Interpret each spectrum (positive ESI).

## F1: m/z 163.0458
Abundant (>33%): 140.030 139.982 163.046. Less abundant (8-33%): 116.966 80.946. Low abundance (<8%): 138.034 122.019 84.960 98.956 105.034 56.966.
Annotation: Unassigned. Elutes at 227 s.

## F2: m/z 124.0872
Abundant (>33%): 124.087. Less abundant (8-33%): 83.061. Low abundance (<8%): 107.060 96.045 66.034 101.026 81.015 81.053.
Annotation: Composition C6H10N3+; not identified further. Likely class: Diazines. Elutes at 232 s.
Assigned peaks: 124.087 = C6H10N3+ precursor | 107.060 = C6H7N2+ | 83.061 = C4H7N2+ | 66.034 = C4H4N+

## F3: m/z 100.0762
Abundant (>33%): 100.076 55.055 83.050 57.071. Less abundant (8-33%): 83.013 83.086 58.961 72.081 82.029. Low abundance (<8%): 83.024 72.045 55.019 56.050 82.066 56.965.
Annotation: Composition C5H10NO+; not identified further. Elutes at 234 s.
Assigned peaks: 100.076 = C5H10NO+ precursor | 83.050 = C5H7O+ | 82.066 = C5H8N+ | 72.081 = C4H10N+ | 72.045 = C3H6NO+ | 57.071 = C4H9+ | 56.050 = C3H6N+ | 55.055 = C4H7+ | 55.019 = C3H3O+

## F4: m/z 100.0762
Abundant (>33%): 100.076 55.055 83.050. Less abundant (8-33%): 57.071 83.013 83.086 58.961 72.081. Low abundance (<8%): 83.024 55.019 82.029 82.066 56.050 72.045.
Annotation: Composition C5H10NO+; not identified further. Elutes at 256 s.
Assigned peaks: 100.076 = C5H10NO+ precursor | 83.050 = C5H7O+ | 82.066 = C5H8N+ | 72.081 = C4H10N+ | 72.045 = C3H6NO+ | 57.071 = C4H9+ | 56.050 = C3H6N+ | 55.055 = C4H7+ | 55.019 = C3H3O+

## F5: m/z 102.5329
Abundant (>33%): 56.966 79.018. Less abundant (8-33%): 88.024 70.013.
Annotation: Unassigned. Elutes at 258 s.

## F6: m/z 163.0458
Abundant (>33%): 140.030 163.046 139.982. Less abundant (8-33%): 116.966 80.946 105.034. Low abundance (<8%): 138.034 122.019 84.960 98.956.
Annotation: Not annotated. Elutes at 260 s.

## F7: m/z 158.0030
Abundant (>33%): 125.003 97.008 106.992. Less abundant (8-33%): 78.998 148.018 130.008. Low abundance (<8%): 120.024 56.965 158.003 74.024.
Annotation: Unknown. Elutes at 261 s.

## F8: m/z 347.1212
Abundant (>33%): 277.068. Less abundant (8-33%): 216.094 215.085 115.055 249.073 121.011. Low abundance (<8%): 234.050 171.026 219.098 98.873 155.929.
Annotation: Not annotated. Elutes at 271 s.

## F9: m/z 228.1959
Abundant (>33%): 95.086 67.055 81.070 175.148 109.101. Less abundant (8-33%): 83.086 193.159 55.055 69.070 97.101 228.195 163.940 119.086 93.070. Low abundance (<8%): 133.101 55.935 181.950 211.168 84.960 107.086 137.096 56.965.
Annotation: Composition C13H26NO2+; not identified further. Elutes at 285 s.
Assigned peaks: 228.195 = C13H26NO2+ precursor | 193.159 = C13H21O+ | 175.148 = C13H19+ | 133.101 = C10H13+ | 119.086 = C9H11+ | 109.101 = C8H13+ | 107.086 = C8H11+ | 97.101 = C7H13+ | 95.086 = C7H11+ | 93.070 = C7H9+ | 83.086 = C6H11+ | 81.070 = C6H9+ | 69.070 = C5H9+ | 67.055 = C5H7+ | 55.055 = C4H7+

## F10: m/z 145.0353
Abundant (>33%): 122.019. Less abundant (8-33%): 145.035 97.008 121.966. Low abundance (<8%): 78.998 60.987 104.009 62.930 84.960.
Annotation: No confident match or formula. Elutes at 331 s.

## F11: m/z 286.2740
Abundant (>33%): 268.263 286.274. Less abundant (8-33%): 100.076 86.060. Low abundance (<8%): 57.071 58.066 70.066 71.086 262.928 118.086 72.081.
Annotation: Ion C17H36NO2+, likely [M+H]+ of C17H35NO2; structure open. Elutes at 339 s.
Assigned peaks: 286.274 = C17H36NO2+ precursor | 268.263 = C17H34NO+ | 100.076 = C5H10NO+ | 86.060 = C4H8NO+ | 70.066 = C4H8N+ | 58.066 = C3H8N+ | 57.071 = C4H9+

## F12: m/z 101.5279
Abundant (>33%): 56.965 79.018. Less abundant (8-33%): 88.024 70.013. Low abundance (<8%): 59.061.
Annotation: No annotation. Elutes at 346 s.

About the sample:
Instrument: Q Exactive Plus
State: MO
Method: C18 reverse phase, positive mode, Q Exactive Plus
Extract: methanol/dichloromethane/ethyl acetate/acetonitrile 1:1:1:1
Setting: city: Blue Springs
Material: backyard soil
Study: Universtiy of Oklahoma USA soils 2019
